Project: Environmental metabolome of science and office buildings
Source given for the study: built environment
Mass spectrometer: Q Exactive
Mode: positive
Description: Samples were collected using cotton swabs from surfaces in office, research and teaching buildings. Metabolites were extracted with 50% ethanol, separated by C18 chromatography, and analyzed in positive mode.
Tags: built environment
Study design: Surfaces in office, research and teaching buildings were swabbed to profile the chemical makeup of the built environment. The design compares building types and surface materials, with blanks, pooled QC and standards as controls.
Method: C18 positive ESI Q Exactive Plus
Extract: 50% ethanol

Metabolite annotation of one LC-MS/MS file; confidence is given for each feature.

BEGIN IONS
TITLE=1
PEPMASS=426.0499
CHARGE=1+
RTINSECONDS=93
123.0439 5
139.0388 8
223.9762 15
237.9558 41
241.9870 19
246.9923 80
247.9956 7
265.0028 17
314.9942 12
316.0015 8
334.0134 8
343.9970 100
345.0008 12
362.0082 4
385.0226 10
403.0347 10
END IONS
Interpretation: Unassigned.

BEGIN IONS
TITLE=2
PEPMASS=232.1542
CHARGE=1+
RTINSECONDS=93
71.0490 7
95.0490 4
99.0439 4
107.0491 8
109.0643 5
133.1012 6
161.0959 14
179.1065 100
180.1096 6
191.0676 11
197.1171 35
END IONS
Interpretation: Ion C11H22NO4+, likely [M+NH4]+ of C11H18O4; structure open.
Peak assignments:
  m/z 71.0490 C4H7O+
  m/z 95.0490 C6H7O+
  m/z 99.0439 C5H7O2+
  m/z 107.0491 C7H7O+
  m/z 109.0643 C7H9O+
  m/z 133.1012 C10H13+ (CH9NO4 lost)
  m/z 161.0959 C11H13O+ (H9NO3 lost)
  m/z 179.1065 C11H15O2+ (2 H2O + NH3 lost)
  m/z 197.1171 C11H17O3+ (H2O + NH3 lost)

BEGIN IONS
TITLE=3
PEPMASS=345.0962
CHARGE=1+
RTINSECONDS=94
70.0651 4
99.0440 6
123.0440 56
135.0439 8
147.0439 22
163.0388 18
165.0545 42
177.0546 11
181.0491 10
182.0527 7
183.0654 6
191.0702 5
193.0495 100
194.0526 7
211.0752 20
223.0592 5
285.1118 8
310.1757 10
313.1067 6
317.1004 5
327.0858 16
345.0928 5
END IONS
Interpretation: The ion is C18H17O7+.
Peak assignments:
  m/z 99.0440 C5H7O2+
  m/z 123.0440 C7H7O2+
  m/z 135.0439 C8H7O2+
  m/z 147.0439 C9H7O2+
  m/z 163.0388 C9H7O3+
  m/z 165.0545 C9H9O3+
  m/z 177.0546 C10H9O3+
  m/z 181.0491 C9H9O4+
  m/z 183.0654 C9H11O4+
  m/z 191.0702 C11H11O3+
  m/z 193.0495 C10H9O4+
  m/z 211.0752 C14H11O2+
  m/z 223.0592 C11H11O5+
  m/z 327.0858 C18H15O6+ (H2O lost)
  m/z 345.0928 C18H17O7+ precursor

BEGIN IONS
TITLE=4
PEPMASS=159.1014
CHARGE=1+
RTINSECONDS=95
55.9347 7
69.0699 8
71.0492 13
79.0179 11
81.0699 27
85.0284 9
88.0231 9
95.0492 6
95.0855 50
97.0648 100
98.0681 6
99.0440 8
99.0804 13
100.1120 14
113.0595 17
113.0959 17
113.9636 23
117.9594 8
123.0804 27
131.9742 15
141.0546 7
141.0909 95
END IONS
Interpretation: Ion C8H15O3+, likely [M+H]+ of C8H14O3; structure open.
Peak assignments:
  m/z 69.0699 C5H9+ (C3H6O3 lost)
  m/z 71.0492 C4H7O+ (C4H8O2 lost)
  m/z 79.0179 C5H3O+ (C3H12O2 lost)
  m/z 81.0699 C6H9+ (C2H6O3 lost)
  m/z 85.0284 C4H5O2+ (C4H10O lost)
  m/z 95.0492 C6H7O+ (C2H8O2 lost)
  m/z 95.0855 C7H11+ (CH2O2 + H2O lost)
  m/z 97.0648 C6H9O+ (C2H6O2 lost)
  m/z 99.0440 C5H7O2+ (C3H8O lost)
  m/z 99.0804 C6H11O+ (C2H4O2 lost)
  m/z 113.0595 C6H9O2+ (C2H6O lost)
  m/z 113.0959 C7H13O+ (CH2O2 lost)
  m/z 141.0909 C8H13O2+ (H2O lost)

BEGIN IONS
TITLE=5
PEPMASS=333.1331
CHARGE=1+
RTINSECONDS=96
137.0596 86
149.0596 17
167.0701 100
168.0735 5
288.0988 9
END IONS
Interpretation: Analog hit: Epiafzelechin Trimethyl Ether | COc1ccc(C2Oc3cc(OC)cc(OC)c3CC2O)cc1 | [M+H]+ | delta +15.9949 | +O. Likely C18H20O6, observed as [M+H]+. Treat the relationship as a lead only.
Peak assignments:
  m/z 137.0596 C8H9O2+
  m/z 167.0701 C9H11O3+

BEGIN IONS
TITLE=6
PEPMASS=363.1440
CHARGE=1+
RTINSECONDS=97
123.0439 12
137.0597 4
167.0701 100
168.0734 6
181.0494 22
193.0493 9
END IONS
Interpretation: The ion is C19H23O7+.
Peak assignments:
  m/z 123.0439 C7H7O2+
  m/z 137.0597 C8H9O2+
  m/z 167.0701 C9H11O3+
  m/z 181.0494 C9H9O4+
  m/z 193.0493 C10H9O4+

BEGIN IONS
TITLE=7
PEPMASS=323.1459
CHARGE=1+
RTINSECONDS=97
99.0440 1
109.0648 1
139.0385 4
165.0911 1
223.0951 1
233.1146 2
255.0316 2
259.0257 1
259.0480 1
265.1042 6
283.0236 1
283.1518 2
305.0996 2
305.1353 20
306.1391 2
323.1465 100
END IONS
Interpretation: Ion C15H24NaO6+, likely [M+Na]+ of C15H24O6; structure open.
Peak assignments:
  m/z 99.0440 C5H7O2+
  m/z 109.0648 C7H9O+
  m/z 139.0385 C7H7O3+
  m/z 165.0911 C10H13O2+
  m/z 233.1146 C12H18NaO3+ (C3H6O3 lost)
  m/z 265.1042 C12H18NaO5+ (C3H6O lost)
  m/z 305.1353 C15H22NaO5+ (H2O lost)
  m/z 323.1465 C15H24NaO6+ precursor

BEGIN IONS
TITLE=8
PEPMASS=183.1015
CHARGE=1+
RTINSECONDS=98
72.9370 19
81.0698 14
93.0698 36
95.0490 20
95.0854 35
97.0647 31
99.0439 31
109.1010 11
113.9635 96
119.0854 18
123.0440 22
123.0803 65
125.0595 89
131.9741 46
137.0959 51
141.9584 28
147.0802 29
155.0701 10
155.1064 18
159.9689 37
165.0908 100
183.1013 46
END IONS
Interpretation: The ion is C10H15O3+.
Peak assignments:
  m/z 81.0698 C6H9+
  m/z 93.0698 C7H9+ (C3H6O3 lost)
  m/z 95.0490 C6H7O+ (C4H8O2 lost)
  m/z 95.0854 C7H11+ (C3H4O3 lost)
  m/z 97.0647 C6H9O+ (C4H6O2 lost)
  m/z 99.0439 C5H7O2+ (C5H8O lost)
  m/z 109.1010 C8H13+ (C2H2O3 lost)
  m/z 119.0854 C9H11+ (CH2O2 + H2O lost)
  m/z 123.0440 C7H7O2+ (C3H8O lost)
  m/z 125.0595 C7H9O2+ (C3H6O lost)
  m/z 137.0959 C9H13O+ (CH2O2 lost)
  m/z 147.0802 C10H11O+ (2 H2O lost)
  m/z 155.0701 C8H11O3+ (C2H4 lost)
  m/z 155.1064 C9H15O2+ (CO lost)
  m/z 165.0908 C10H13O2+ (H2O lost)
  m/z 183.1013 C10H15O3+ precursor

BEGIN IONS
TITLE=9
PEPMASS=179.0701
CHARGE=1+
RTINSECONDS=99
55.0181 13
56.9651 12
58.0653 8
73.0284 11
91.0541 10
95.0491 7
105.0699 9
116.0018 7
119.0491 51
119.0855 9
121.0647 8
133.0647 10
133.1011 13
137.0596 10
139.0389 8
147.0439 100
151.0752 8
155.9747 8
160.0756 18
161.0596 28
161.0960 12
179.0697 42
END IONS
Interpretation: The ion is C10H11O3+.
Peak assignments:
  m/z 55.0181 C3H3O+
  m/z 73.0284 C3H5O2+
  m/z 91.0541 C7H7+ (C3H4O3 lost)
  m/z 95.0491 C6H7O+ (C4H4O2 lost)
  m/z 105.0699 C8H9+ (C2H2O3 lost)
  m/z 119.0491 C8H7O+ (C2H4O2 lost)
  m/z 121.0647 C8H9O+ (C2H2O2 lost)
  m/z 133.0647 C9H9O+ (CH2O2 lost)
  m/z 137.0596 C8H9O2+ (C2H2O lost)
  m/z 139.0389 C7H7O3+ (C3H4 lost)
  m/z 147.0439 C9H7O2+ (CH4O lost)
  m/z 151.0752 C9H11O2+ (CO lost)
  m/z 161.0596 C10H9O2+ (H2O lost)
  m/z 179.0697 C10H11O3+ precursor

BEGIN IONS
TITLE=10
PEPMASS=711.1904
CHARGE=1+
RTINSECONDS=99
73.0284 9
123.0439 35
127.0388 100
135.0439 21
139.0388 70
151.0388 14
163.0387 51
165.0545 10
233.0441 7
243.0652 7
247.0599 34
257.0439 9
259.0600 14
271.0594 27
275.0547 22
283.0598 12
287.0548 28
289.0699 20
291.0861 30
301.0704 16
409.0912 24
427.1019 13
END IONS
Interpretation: Ion C35H35O16+, likely [M+H]+ of C35H34O16; structure open. Likely class: Flavonoids.
Ranked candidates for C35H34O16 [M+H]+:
  Oc1cc(O)c2c(c1)OC(c1ccc(O)c(O)c1)C(OC1OCC(O)C(O)C1O)C2c1c(O)cc(O)c2c1OC(c1ccc(O)c(O)c1)C(O)C2 (in silico) (0.16)
  Oc1cc(O)c2c(c1)OC(c1ccc(O)c(O)c1)C(O)C2c1c(OC2OCC(O)C(O)C2O)cc(O)c2c1OC(c1ccc(O)c(O)c1)C(O)C2 (0.06)
  something else (0.78)
Peak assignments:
  m/z 73.0284 C3H5O2+
  m/z 123.0439 C7H7O2+
  m/z 127.0388 C6H7O3+
  m/z 135.0439 C8H7O2+
  m/z 139.0388 C7H7O3+
  m/z 151.0388 C8H7O3+
  m/z 163.0387 C9H7O3+
  m/z 165.0545 C9H9O3+
  m/z 233.0441 C12H9O5+
  m/z 243.0652 C14H11O4+
  m/z 247.0599 C13H11O5+
  m/z 257.0439 C14H9O5+
  m/z 259.0600 C14H11O5+
  m/z 271.0594 C15H11O5+
  m/z 275.0547 C14H11O6+
  m/z 283.0598 C16H11O5+
  m/z 287.0548 C15H11O6+
  m/z 289.0699 C15H13O6+
  m/z 291.0861 C15H15O6+
  m/z 301.0704 C16H13O6+
  m/z 409.0912 C22H17O8+
  m/z 427.1019 C22H19O9+

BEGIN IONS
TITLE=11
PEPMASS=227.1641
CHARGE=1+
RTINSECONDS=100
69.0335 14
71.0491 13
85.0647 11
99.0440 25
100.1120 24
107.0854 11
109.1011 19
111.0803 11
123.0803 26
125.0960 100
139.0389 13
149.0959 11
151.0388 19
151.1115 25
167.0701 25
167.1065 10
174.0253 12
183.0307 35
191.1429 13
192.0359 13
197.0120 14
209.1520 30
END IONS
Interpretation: Ion C13H23O3+, likely [M+H]+ of C13H22O3; structure open.
Peak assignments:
  m/z 69.0335 C4H5O+
  m/z 71.0491 C4H7O+
  m/z 85.0647 C5H9O+
  m/z 99.0440 C5H7O2+
  m/z 107.0854 C8H11+
  m/z 109.1011 C8H13+
  m/z 111.0803 C7H11O+
  m/z 125.0960 C8H13O+
  m/z 149.0959 C10H13O+ (C3H10O2 lost)
  m/z 151.1115 C10H15O+ (C3H8O2 lost)
  m/z 167.1065 C10H15O2+ (C3H8O lost)
  m/z 191.1429 C13H19O+ (2 H2O lost)

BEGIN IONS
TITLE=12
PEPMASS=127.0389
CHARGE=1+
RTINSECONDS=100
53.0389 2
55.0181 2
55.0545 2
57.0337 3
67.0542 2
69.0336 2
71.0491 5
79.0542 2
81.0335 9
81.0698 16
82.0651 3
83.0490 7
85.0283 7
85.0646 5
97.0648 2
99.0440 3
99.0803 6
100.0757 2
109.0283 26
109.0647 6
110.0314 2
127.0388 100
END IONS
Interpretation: The ion is C6H7O3+.
Peak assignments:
  m/z 53.0389 C4H5+ (C2H2O3 lost)
  m/z 55.0181 C3H3O+ (C3H4O2 lost)
  m/z 55.0545 C4H7+ (C2O3 lost)
  m/z 57.0337 C3H5O+ (C3H2O2 lost)
  m/z 69.0336 C4H5O+ (C2H2O2 lost)
  m/z 71.0491 C4H7O+ (C2O2 lost)
  m/z 81.0335 C5H5O+ (CH2O2 lost)
  m/z 83.0490 C5H7O+ (CO2 lost)
  m/z 85.0283 C4H5O2+ (C2H2O lost)
  m/z 99.0440 C5H7O2+ (CO lost)
  m/z 109.0283 C6H5O2+ (H2O lost)
  m/z 127.0388 C6H7O3+ precursor

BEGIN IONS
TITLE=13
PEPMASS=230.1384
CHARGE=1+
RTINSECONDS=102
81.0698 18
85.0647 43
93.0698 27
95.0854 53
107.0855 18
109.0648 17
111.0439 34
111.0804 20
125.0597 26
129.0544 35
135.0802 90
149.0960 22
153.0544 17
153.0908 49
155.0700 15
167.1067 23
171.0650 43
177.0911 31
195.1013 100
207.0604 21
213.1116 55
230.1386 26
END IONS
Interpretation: The ion is C11H20NO4+.
Peak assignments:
  m/z 81.0698 C6H9+
  m/z 85.0647 C5H9O+
  m/z 93.0698 C7H9+
  m/z 95.0854 C7H11+
  m/z 107.0855 C8H11+
  m/z 109.0648 C7H9O+
  m/z 111.0439 C6H7O2+
  m/z 111.0804 C7H11O+
  m/z 125.0597 C7H9O2+
  m/z 129.0544 C6H9O3+
  m/z 135.0802 C9H11O+ (C2H9NO3 lost)
  m/z 149.0960 C10H13O+ (CH7NO3 lost)
  m/z 153.0544 C8H9O3+ (C3H11NO lost)
  m/z 153.0908 C9H13O2+ (C2H7NO2 lost)
  m/z 155.0700 C8H11O3+ (C3H9NO lost)
  m/z 167.1067 C10H15O2+ (CH5NO2 lost)
  m/z 171.0650 C8H11O4+ (C3H9N lost)
  m/z 177.0911 C11H13O2+ (2 H2O + NH3 lost)
  m/z 195.1013 C11H15O3+ (H2O + NH3 lost)
  m/z 213.1116 C11H17O4+ (NH3 lost)
  m/z 230.1386 C11H20NO4+ precursor

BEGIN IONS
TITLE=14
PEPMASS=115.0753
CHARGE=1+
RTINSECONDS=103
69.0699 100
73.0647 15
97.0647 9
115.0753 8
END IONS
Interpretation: Ion C6H11O2+, likely [M+H]+ of C6H10O2; structure open. Likely class: Lactones.
Peak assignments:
  m/z 69.0699 C5H9+ (CH2O2 lost)
  m/z 73.0647 C4H9O+ (C2H2O lost)
  m/z 97.0647 C6H9O+ (H2O lost)
  m/z 115.0753 C6H11O2+ precursor

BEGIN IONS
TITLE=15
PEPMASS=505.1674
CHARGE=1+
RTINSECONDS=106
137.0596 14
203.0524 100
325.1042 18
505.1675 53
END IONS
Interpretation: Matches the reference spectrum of Hovetrichoside A. Formula C23H30O11, ion [M+Na]+, structure COc1cc(C(CO)C(OC2OC(CO)C(O)C(O)C2O)c2ccc(O)c(OC)c2)ccc1O. Stereochemistry is not determined. Class: Phenylpropanoids and polyketides / Stilbenes.
Peak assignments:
  m/z 137.0596 C8H9O2+
  m/z 203.0524 C6H12NaO6+
  m/z 325.1042 C17H18NaO5+
  m/z 505.1675 C23H30NaO11+ precursor

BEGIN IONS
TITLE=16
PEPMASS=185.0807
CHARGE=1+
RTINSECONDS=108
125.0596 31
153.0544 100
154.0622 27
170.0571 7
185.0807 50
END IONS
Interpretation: 3,4,5-Trimethoxyphenol, C9H12O4, [M+H]+, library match (level 2). SMILES COc1cc(O)cc(OC)c1OC. Compound class: Benzenoids > Phenols.
Peak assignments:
  m/z 125.0596 C7H9O2+ (C2H4O2 lost)
  m/z 153.0544 C8H9O3+ (CH4O lost)
  m/z 154.0622 C8H10O3+•
  m/z 185.0807 C9H13O4+ precursor

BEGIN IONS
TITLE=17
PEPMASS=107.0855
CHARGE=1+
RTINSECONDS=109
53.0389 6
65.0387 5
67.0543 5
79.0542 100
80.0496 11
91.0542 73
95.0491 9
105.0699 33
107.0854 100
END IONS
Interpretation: The ion is C8H11+. May be an in-source fragment.
Peak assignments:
  m/z 53.0389 C4H5+ (C4H6 lost)
  m/z 65.0387 C5H5+ (C3H6 lost)
  m/z 67.0543 C5H7+ (C3H4 lost)
  m/z 79.0542 C6H7+ (C2H4 lost)
  m/z 91.0542 C7H7+ (CH4 lost)
  m/z 107.0854 C8H11+ precursor

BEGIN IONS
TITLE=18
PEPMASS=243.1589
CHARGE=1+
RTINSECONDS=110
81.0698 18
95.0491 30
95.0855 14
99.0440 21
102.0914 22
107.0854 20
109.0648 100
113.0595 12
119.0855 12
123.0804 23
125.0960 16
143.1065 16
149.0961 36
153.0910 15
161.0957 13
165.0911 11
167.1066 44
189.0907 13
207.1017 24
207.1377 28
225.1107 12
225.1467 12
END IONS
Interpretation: The ion is C13H23O4+.
Peak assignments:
  m/z 81.0698 C6H9+
  m/z 95.0491 C6H7O+
  m/z 95.0855 C7H11+
  m/z 99.0440 C5H7O2+
  m/z 107.0854 C8H11+
  m/z 109.0648 C7H9O+
  m/z 113.0595 C6H9O2+
  m/z 119.0855 C9H11+
  m/z 125.0960 C8H13O+
  m/z 143.1065 C8H15O2+
  m/z 149.0961 C10H13O+ (C3H10O3 lost)
  m/z 153.0910 C9H13O2+ (C4H10O2 lost)
  m/z 161.0957 C11H13O+ (C2H10O3 lost)
  m/z 165.0911 C10H13O2+ (C3H10O2 lost)
  m/z 167.1066 C10H15O2+ (C3H8O2 lost)
  m/z 207.1377 C13H19O2+ (2 H2O lost)

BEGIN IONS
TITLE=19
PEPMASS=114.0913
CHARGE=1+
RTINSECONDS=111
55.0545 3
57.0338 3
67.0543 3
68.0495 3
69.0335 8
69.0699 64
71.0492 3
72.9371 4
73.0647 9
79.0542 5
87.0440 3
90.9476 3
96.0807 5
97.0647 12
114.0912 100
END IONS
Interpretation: The ion is C6H12NO+.
Peak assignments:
  m/z 55.0545 C4H7+ (C2H5NO lost)
  m/z 57.0338 C3H5O+ (C3H7N lost)
  m/z 67.0543 C5H7+ (CH5NO lost)
  m/z 68.0495 C4H6N+ (C2H6O lost)
  m/z 69.0335 C4H5O+ (C2H7N lost)
  m/z 69.0699 C5H9+ (CH3NO lost)
  m/z 71.0492 C4H7O+ (C2H5N lost)
  m/z 73.0647 C4H9O+ (C2H3N lost)
  m/z 79.0542 C6H7+ (H2O + NH3 lost)
  m/z 96.0807 C6H10N+ (H2O lost)
  m/z 97.0647 C6H9O+ (NH3 lost)
  m/z 114.0912 C6H12NO+ precursor

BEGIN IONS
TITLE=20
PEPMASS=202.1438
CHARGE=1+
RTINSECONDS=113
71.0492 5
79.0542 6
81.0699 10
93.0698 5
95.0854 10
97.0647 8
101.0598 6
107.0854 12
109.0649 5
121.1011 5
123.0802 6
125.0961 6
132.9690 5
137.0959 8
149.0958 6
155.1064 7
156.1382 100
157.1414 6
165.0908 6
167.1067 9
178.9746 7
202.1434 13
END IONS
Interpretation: The ion is C10H20NO3+.
Peak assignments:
  m/z 71.0492 C4H7O+
  m/z 79.0542 C6H7+
  m/z 81.0699 C6H9+
  m/z 93.0698 C7H9+
  m/z 95.0854 C7H11+
  m/z 97.0647 C6H9O+
  m/z 101.0598 C5H9O2+
  m/z 107.0854 C8H11+ (C2H9NO3 lost)
  m/z 109.0649 C7H9O+ (C3H11NO2 lost)
  m/z 121.1011 C9H13+ (CH7NO3 lost)
  m/z 125.0961 C8H13O+ (C2H7NO2 lost)
  m/z 137.0959 C9H13O+ (CH7NO2 lost)
  m/z 149.0958 C10H13O+ (2 H2O + NH3 lost)
  m/z 155.1064 C9H15O2+ (CH5NO lost)
  m/z 156.1382 C9H18NO+ (CH2O2 lost)
  m/z 167.1067 C10H15O2+ (H2O + NH3 lost)
  m/z 202.1434 C10H20NO3+ precursor

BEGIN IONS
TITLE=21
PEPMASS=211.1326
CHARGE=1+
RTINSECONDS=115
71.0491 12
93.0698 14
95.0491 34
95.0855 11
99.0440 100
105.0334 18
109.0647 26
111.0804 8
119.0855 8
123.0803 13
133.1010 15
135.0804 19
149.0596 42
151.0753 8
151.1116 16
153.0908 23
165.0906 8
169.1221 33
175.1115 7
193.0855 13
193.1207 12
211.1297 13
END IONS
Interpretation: The ion is C12H19O3+.
Peak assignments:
  m/z 71.0491 C4H7O+
  m/z 93.0698 C7H9+
  m/z 95.0491 C6H7O+
  m/z 95.0855 C7H11+
  m/z 99.0440 C5H7O2+
  m/z 105.0334 C7H5O+
  m/z 109.0647 C7H9O+
  m/z 111.0804 C7H11O+
  m/z 119.0855 C9H11+ (C3H8O3 lost)
  m/z 133.1010 C10H13+ (C2H6O3 lost)
  m/z 135.0804 C9H11O+ (C3H8O2 lost)
  m/z 149.0596 C9H9O2+ (C3H10O lost)
  m/z 151.0753 C9H11O2+ (C3H8O lost)
  m/z 151.1116 C10H15O+ (C2H4O2 lost)
  m/z 153.0908 C9H13O2+ (C3H6O lost)
  m/z 165.0906 C10H13O2+ (C2H6O lost)
  m/z 169.1221 C10H17O2+ (C2H2O lost)
  m/z 175.1115 C12H15O+ (2 H2O lost)

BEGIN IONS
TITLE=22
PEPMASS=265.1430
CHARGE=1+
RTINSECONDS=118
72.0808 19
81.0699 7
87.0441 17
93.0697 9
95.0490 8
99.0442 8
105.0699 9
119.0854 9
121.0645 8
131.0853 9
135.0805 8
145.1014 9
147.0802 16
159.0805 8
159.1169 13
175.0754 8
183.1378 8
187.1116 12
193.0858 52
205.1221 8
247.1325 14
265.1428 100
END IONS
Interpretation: The ion is C15H21O4+.
Peak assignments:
  m/z 81.0699 C6H9+
  m/z 87.0441 C4H7O2+
  m/z 93.0697 C7H9+
  m/z 95.0490 C6H7O+
  m/z 99.0442 C5H7O2+
  m/z 105.0699 C8H9+
  m/z 119.0854 C9H11+
  m/z 121.0645 C8H9O+
  m/z 131.0853 C10H11+
  m/z 135.0805 C9H11O+
  m/z 145.1014 C11H13+
  m/z 147.0802 C10H11O+
  m/z 159.0805 C11H11O+
  m/z 159.1169 C12H15+
  m/z 175.0754 C11H11O2+ (C4H10O2 lost)
  m/z 183.1378 C11H19O2+ (C4H2O2 lost)
  m/z 187.1116 C13H15O+ (C2H6O3 lost)
  m/z 193.0858 C11H13O3+ (C4H8O lost)
  m/z 205.1221 C13H17O2+ (C2H4O2 lost)
  m/z 247.1325 C15H19O3+ (H2O lost)
  m/z 265.1428 C15H21O4+ precursor

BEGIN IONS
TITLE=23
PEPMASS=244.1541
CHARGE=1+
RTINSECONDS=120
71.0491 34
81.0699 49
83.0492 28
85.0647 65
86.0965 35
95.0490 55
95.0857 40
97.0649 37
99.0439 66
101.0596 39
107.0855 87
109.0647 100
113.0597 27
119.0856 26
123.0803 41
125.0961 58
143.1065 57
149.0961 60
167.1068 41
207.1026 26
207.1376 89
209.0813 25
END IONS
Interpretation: The ion is C12H22NO4+.
Peak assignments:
  m/z 71.0491 C4H7O+
  m/z 81.0699 C6H9+
  m/z 83.0492 C5H7O+
  m/z 85.0647 C5H9O+
  m/z 95.0490 C6H7O+
  m/z 95.0857 C7H11+
  m/z 97.0649 C6H9O+
  m/z 99.0439 C5H7O2+
  m/z 101.0596 C5H9O2+
  m/z 107.0855 C8H11+
  m/z 109.0647 C7H9O+
  m/z 113.0597 C6H9O2+
  m/z 119.0856 C9H11+
  m/z 125.0961 C8H13O+
  m/z 143.1065 C8H15O2+
  m/z 149.0961 C10H13O+ (C2H9NO3 lost)
  m/z 167.1068 C10H15O2+ (C2H7NO2 lost)

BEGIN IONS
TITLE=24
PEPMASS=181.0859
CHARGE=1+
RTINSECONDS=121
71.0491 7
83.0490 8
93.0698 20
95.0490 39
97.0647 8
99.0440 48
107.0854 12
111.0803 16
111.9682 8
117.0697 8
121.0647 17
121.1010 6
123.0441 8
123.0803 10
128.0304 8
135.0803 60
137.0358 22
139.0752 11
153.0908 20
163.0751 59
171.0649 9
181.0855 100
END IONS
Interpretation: The ion is C10H13O3+.
Peak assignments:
  m/z 71.0491 C4H7O+
  m/z 83.0490 C5H7O+ (C5H6O2 lost)
  m/z 93.0698 C7H9+ (C3H4O3 lost)
  m/z 95.0490 C6H7O+ (C4H6O2 lost)
  m/z 97.0647 C6H9O+ (C4H4O2 lost)
  m/z 99.0440 C5H7O2+ (C5H6O lost)
  m/z 107.0854 C8H11+ (C2H2O3 lost)
  m/z 111.0803 C7H11O+ (C3H2O2 lost)
  m/z 117.0697 C9H9+ (CH2O2 + H2O lost)
  m/z 121.0647 C8H9O+ (C2H4O2 lost)
  m/z 123.0441 C7H7O2+ (C3H6O lost)
  m/z 135.0803 C9H11O+ (CH2O2 lost)
  m/z 139.0752 C8H11O2+ (C2H2O lost)
  m/z 153.0908 C9H13O2+ (CO lost)
  m/z 163.0751 C10H11O2+ (H2O lost)
  m/z 181.0855 C10H13O3+ precursor

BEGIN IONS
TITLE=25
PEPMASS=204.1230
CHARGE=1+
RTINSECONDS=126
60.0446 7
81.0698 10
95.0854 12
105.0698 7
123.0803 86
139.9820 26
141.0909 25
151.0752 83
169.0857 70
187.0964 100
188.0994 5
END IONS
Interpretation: The ion is C9H18NO4+.
Peak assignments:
  m/z 81.0698 C6H9+
  m/z 95.0854 C7H11+
  m/z 105.0698 C8H9+ (CH9NO4 lost)
  m/z 141.0909 C8H13O2+ (CH5NO2 lost)
  m/z 151.0752 C9H11O2+ (2 H2O + NH3 lost)
  m/z 169.0857 C9H13O3+ (H2O + NH3 lost)
  m/z 187.0964 C9H15O4+ (NH3 lost)
